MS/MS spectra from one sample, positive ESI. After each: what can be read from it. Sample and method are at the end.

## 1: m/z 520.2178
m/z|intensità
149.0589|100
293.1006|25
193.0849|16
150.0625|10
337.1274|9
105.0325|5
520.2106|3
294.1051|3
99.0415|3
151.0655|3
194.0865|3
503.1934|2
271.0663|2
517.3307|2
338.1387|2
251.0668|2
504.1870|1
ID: C26H34NO10+; most likely C26H30O10 as [M+NH4]+. No structure assigned. Estimated probability 0.96. It comes off at 326 s.
Peak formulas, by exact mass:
105.0325: C7H5O+
149.0589: C9H9O2+
193.0849: C11H13O3+
293.1006: C15H17O6+
337.1274: C17H21O7+ (loss of C9H13NO3)
520.2106: C26H34NO10+ (precursor)
Chance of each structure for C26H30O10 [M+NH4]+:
O=C(CCC(=O)OCCOCCOC(=O)c1ccccc1)OCCOCCOC(=O)c1ccccc1 (in silico), p=0.23
something else, p=0.77

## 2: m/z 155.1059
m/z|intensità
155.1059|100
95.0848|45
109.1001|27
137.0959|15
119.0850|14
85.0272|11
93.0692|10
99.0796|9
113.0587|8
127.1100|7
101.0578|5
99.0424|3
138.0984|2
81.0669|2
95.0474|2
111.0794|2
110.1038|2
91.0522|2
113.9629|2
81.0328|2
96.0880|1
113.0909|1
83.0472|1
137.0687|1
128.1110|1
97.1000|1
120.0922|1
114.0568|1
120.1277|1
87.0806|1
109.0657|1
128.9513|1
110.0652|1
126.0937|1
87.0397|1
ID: The ion is C9H15O2+. Estimated probability 1.00. It comes off at 206 s.
Peak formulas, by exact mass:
85.0272: C4H5O2+ (loss of C5H10)
93.0692: C7H9+ (loss of C2H6O2)
95.0848: C7H11+ (loss of C2H4O2)
99.0424: C5H7O2+ (loss of C4H8)
99.0796: C6H11O+ (loss of C3H4O)
109.1001: C8H13+ (loss of CH2O2)
113.0587: C6H9O2+ (loss of C3H6)
119.0850: C9H11+ (loss of 2 H2O)
127.1100: C8H15O+ (loss of CO)
137.0959: C9H13O+ (loss of H2O)
155.1059: C9H15O2+ (precursor)

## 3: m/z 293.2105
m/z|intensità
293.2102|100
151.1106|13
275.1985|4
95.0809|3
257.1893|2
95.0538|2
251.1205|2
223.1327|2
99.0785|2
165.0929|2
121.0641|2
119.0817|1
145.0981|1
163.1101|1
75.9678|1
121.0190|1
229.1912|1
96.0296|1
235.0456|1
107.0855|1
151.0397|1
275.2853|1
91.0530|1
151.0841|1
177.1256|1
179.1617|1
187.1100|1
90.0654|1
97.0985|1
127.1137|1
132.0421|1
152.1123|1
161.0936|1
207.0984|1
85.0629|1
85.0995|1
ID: The ion is C18H29O3+. Estimated probability 0.98. It comes off at 331 s.
Peak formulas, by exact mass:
91.0530: C7H7+
107.0855: C8H11+ (loss of C10H18O3)
121.0641: C8H9O+ (loss of C10H20O2)
151.1106: C10H15O+ (loss of C8H14O2)
163.1101: C11H15O+ (loss of C7H14O2)
177.1256: C12H17O+ (loss of C6H12O2)
257.1893: C18H25O+ (loss of 2 H2O)
275.1985: C18H27O2+ (loss of H2O)
293.2102: C18H29O3+ (precursor)
Chance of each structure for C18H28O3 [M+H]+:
Mueggelone, CCC=CCC1OC1C=CC1CCCCCCCC(=O)O1, p=0.21
9,10-EOT, CCC=CCC=CC=C1OC1CCCCCCCC(=O)O, p=0.03
something else, p=0.76

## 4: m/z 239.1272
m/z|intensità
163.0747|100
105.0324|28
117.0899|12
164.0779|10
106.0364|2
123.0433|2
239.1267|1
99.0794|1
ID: C13H19O4+; most likely C13H18O4 as [M+H]+. No structure assigned. Estimated probability 1.00. It comes off at 239 s.
Peak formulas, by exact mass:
105.0324: C7H5O+ (loss of C6H14O3)
117.0899: C6H13O2+ (loss of C7H6O2)
163.0747: C10H11O2+ (loss of C3H8O2)
239.1267: C13H19O4+ (precursor)
Chance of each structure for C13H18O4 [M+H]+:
1-(2-hydroxypropoxy)propan-2-yl benzoate, CC(O)COCC(C)OC(=O)c1ccccc1, p=0.30
3-(3-hydroxypropoxy)propyl benzoate, O=C(OCCCOCCCO)c1ccccc1, p=0.12
2-(2-hydroxypropoxy)propyl benzoate, CC(O)COC(C)COC(=O)c1ccccc1, p=0.06
1-(1-hydroxypropan-2-yloxy)propan-2-yl benzoate, CC(CO)OCC(C)OC(=O)c1ccccc1, p=0.06
2-(1-hydroxypropan-2-yloxy)propyl benzoate, CC(CO)OC(C)COC(=O)c1ccccc1, p=0.03
something else, p=0.43

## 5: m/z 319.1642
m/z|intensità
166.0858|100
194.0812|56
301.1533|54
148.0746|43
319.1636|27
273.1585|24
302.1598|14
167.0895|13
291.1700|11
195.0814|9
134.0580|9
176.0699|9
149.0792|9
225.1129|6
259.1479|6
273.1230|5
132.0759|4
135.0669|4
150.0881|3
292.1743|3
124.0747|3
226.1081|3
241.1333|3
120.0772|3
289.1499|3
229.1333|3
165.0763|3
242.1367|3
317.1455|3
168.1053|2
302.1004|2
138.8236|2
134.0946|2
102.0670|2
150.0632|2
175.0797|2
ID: C17H23N2O4+; most likely C17H22N2O4 as [M+H]+. No structure assigned. Estimated probability 0.94. It comes off at 192 s.
Peak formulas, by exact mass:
148.0746: C9H10NO+ (loss of C8H13NO3)
166.0858: C9H12NO2+ (loss of C8H11NO2)
176.0699: C10H10NO2+ (loss of C7H13NO2)
273.1585: C16H21N2O2+ (loss of CH2O2)
301.1533: C17H21N2O3+ (loss of H2O)
302.1598: C17H22N2O3+•
319.1636: C17H23N2O4+ (precursor)

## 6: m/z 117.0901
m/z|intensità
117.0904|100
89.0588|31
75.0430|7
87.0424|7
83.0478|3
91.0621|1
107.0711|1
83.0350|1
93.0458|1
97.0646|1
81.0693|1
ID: C6H13O2+; most likely C6H12O2 as [M+H]+. No structure assigned. Estimated probability 0.99. It comes off at 198 s.
Peak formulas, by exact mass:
75.0430: C3H7O2+ (loss of C3H6)
83.0478: C5H7O+ (loss of CH6O)
89.0588: C4H9O2+ (loss of C2H4)
117.0904: C6H13O2+ (precursor)
Chance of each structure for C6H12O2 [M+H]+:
hexanoate, CCCCCC(=O)O, p=0.37
4-Methylvaleric acid, CC(C)CCC(=O)O, p=0.07
2-Methylvaleric Acid, CCCC(C)C(=O)O, p=0.04
2,2-dimethylbutyric acid, CCC(C)(C)C(=O)O, p=0.03
2-ethylbutyric acid, CCC(CC)C(=O)O, p=0.03
something else, p=0.46

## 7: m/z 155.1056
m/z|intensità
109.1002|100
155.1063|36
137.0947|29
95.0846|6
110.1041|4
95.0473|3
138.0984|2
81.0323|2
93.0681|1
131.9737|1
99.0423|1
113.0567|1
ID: C9H15O2+; most likely C9H14O2 as [M+H]+. No structure assigned. Estimated probability 0.98. It comes off at 251 s.
Peak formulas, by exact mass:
95.0846: C7H11+ (loss of C2H4O2)
109.1002: C8H13+ (loss of CH2O2)
137.0947: C9H13O+ (loss of H2O)
155.1063: C9H15O2+ (precursor)
Chance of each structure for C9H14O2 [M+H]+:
2-nonen-4-olide, CCCCCC1C=CC(=O)O1, p=0.43
2-butan-2-yl-2,3-dihydropyran-6-one, CCC(C)C1CC=CC(=O)O1, p=0.05
2-butyl-3-methyl-2H-furan-5-one, CCCCC1OC(=O)C=C1C, p=0.03
something else, p=0.49

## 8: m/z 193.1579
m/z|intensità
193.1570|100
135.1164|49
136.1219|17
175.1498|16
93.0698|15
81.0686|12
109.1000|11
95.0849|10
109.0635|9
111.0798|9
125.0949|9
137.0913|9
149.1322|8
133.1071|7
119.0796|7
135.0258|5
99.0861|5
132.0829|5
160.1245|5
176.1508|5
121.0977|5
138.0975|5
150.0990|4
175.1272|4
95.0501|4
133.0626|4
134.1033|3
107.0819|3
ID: The ion is C13H21O+. Estimated probability 0.99. It comes off at 340 s.
Peak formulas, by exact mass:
81.0686: C6H9+ (loss of C7H12O)
93.0698: C7H9+ (loss of C6H12O)
95.0849: C7H11+ (loss of C6H10O)
109.0635: C7H9O+ (loss of C6H12)
109.1000: C8H13+ (loss of C5H8O)
111.0798: C7H11O+ (loss of C6H10)
125.0949: C8H13O+ (loss of C5H8)
135.1164: C10H15+ (loss of C3H6O)
149.1322: C11H17+ (loss of C2H4O)
193.1570: C13H21O+ (precursor)
Chance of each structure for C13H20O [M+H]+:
Ionone, CC(=O)C=CC1C(C)=CCCC1(C)C, p=0.25
beta-ionone, CC(=O)C=CC1=C(C)CCCC1(C)C, p=0.16
pseudoionone, CC(=O)C=CC=C(C)CCC=C(C)C, p=0.10
Myrac aldehyde, CC(C)=CCCC1=CCC(C=O)CC1, p=0.07
gamma-ionone, C=C1CCCC(C)(C)C1C=CC(C)=O, p=0.05
something else, p=0.37

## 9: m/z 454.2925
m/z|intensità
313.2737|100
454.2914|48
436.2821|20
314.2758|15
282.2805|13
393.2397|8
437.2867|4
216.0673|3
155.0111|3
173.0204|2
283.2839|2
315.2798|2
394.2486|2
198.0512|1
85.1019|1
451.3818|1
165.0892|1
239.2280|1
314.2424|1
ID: [M+H]+ of LPE 16:0, C21H44NO7P (rule-based lipid annotation). The spectrum gives chain length, not branching or attachment site. It comes off at 343 s.

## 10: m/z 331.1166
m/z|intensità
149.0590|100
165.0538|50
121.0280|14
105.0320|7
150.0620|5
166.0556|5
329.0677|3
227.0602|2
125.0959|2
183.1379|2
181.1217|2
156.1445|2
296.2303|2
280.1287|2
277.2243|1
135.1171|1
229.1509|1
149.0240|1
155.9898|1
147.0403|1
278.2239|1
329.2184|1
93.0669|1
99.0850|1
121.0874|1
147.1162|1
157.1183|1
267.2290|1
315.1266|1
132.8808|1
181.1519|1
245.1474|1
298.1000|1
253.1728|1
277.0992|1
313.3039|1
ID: C18H19O6+; most likely C18H18O6 as [M+H]+. No structure assigned. Estimated probability 0.94. It comes off at 275 s.
Peak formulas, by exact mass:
105.0320: C7H5O+
121.0280: C7H5O2+
149.0590: C9H9O2+ (loss of C9H10O4)
165.0538: C9H9O3+ (loss of C9H10O3)
Chance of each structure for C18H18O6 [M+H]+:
O=C(OCCOCCOC(=O)c1ccc(O)cc1)c1ccccc1 (in silico), p=0.15
O=C(OCCOCCOC(=O)c1ccccc1O)c1ccccc1 (in silico), p=0.03
something else, p=0.82

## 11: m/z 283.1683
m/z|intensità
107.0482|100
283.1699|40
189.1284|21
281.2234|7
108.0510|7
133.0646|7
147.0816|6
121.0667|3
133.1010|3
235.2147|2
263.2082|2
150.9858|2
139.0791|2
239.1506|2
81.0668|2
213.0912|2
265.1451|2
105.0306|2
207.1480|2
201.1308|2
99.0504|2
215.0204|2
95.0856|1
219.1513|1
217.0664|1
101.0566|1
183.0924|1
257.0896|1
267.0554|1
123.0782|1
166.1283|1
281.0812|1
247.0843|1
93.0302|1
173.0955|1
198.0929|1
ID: The ion is C19H23O2+. Estimated probability 0.97. It comes off at 214 s.
Peak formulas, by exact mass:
107.0482: C7H7O+ (loss of C12H16O)
133.0646: C9H9O+ (loss of C10H14O)
283.1699: C19H23O2+ (precursor)
Chance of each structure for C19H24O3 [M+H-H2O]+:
Centrolobol, Oc1ccc(CCCCC(O)CCc2ccc(O)cc2)cc1, p=0.12
something else, p=0.88

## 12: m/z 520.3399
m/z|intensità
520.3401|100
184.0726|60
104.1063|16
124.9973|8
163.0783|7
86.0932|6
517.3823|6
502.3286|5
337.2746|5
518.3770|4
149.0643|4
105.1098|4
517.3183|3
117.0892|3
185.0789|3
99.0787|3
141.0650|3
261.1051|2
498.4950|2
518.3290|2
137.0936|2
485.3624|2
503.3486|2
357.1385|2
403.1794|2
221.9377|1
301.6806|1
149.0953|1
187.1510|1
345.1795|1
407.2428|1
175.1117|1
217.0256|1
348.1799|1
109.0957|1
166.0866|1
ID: Level 3: LPC 18:2 | C26H50NO7P | [M+H]+. The chain is known only by its carbons and double bonds. It comes off at 334 s.
Peak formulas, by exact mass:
99.0787: C6H11O+
104.1063: C5H14NO+
117.0892: C6H13O2+
184.0726: C5H15NO4P+
520.3401: C26H51NO7P+ (precursor)

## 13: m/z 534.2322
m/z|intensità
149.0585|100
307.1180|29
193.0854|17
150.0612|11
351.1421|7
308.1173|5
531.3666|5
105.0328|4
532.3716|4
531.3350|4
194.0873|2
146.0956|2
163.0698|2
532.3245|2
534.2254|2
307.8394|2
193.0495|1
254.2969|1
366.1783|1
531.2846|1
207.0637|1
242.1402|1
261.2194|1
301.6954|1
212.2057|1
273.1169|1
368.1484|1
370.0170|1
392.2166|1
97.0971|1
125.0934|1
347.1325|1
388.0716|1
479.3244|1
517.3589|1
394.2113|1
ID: The ion is C27H36NO10+. Estimated probability 0.98. It comes off at 342 s.
Peak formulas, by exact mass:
105.0328: C7H5O+
149.0585: C9H9O2+
193.0854: C11H13O3+
307.1180: C19H17NO3+•
351.1421: C18H23O7+ (loss of C9H13NO3)
534.2254: C27H36NO10+ (precursor)

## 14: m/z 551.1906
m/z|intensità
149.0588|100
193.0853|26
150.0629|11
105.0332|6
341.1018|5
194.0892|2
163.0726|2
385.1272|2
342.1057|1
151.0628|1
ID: C30H31O10+; most likely C30H30O10 as [M+H]+. No structure assigned. Estimated probability 0.98. It comes off at 354 s.
Peak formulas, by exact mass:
105.0332: C7H5O+
149.0588: C9H9O2+
193.0853: C11H13O3+
Chance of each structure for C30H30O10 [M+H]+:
O=C(OCCOCCOC(=O)c1ccccc1C(=O)OCCOCCOC(=O)c1ccccc1)c1ccccc1 (in silico), p=0.22
something else, p=0.78

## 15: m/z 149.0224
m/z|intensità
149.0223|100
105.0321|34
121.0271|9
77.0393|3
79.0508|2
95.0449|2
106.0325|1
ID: The ion is C8H5O3+. Estimated probability 1.00. It comes off at 273 s.
Peak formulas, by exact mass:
105.0321: C7H5O+ (loss of CO2)
121.0271: C7H5O2+ (loss of CO)
149.0223: C8H5O3+ (precursor)

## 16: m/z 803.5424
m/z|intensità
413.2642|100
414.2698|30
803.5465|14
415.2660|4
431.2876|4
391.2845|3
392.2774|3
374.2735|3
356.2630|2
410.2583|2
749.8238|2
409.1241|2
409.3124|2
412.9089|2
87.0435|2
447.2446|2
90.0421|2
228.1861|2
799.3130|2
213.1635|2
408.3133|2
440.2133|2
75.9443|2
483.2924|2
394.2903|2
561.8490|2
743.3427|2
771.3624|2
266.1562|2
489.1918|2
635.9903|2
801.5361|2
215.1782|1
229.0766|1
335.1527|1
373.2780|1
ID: The ion is C48H76NaO8+. Estimated probability 1.00. It comes off at 298 s.

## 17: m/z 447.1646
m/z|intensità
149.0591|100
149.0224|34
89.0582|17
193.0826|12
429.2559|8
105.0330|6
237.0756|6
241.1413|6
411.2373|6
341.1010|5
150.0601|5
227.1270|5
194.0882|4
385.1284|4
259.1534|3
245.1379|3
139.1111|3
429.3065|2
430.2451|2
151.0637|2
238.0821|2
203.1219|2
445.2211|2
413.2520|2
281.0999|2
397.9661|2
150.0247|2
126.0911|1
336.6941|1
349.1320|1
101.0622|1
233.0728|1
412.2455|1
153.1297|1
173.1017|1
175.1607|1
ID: C23H27O9+; most likely C23H26O9 as [M+H]+. No structure assigned. Estimated probability 0.92. It comes off at 267 s.
Peak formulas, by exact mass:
89.0582: C4H9O2+
105.0330: C7H5O+
149.0224: C8H5O3+
149.0591: C9H9O2+
227.1270: C12H19O4+
241.1413: C13H21O4+
341.1010: C19H17O6+ (loss of C4H10O3)
Chance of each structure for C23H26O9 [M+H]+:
O=C(OCCOCCOC(=O)c1ccccc1C(=O)OCCOCCO)c1ccccc1 (in silico), p=0.22
something else, p=0.78

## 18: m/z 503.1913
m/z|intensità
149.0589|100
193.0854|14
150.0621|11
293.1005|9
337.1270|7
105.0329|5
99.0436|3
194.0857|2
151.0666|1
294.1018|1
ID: C26H31O10+; most likely C26H30O10 as [M+H]+. No structure assigned. Estimated probability 0.99. It comes off at 327 s.
Peak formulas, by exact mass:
105.0329: C7H5O+
149.0589: C9H9O2+
193.0854: C11H13O3+
293.1005: C15H17O6+
337.1270: C17H21O7+ (loss of C9H10O3)
Chance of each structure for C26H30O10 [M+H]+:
O=C(CCC(=O)OCCOCCOC(=O)c1ccccc1)OCCOCCOC(=O)c1ccccc1 (in silico), p=0.22
something else, p=0.78

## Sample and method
Species: Homo sapiens
Mass spectrometer: maXis
Sample: material: feces
Study: Danone fermentation study
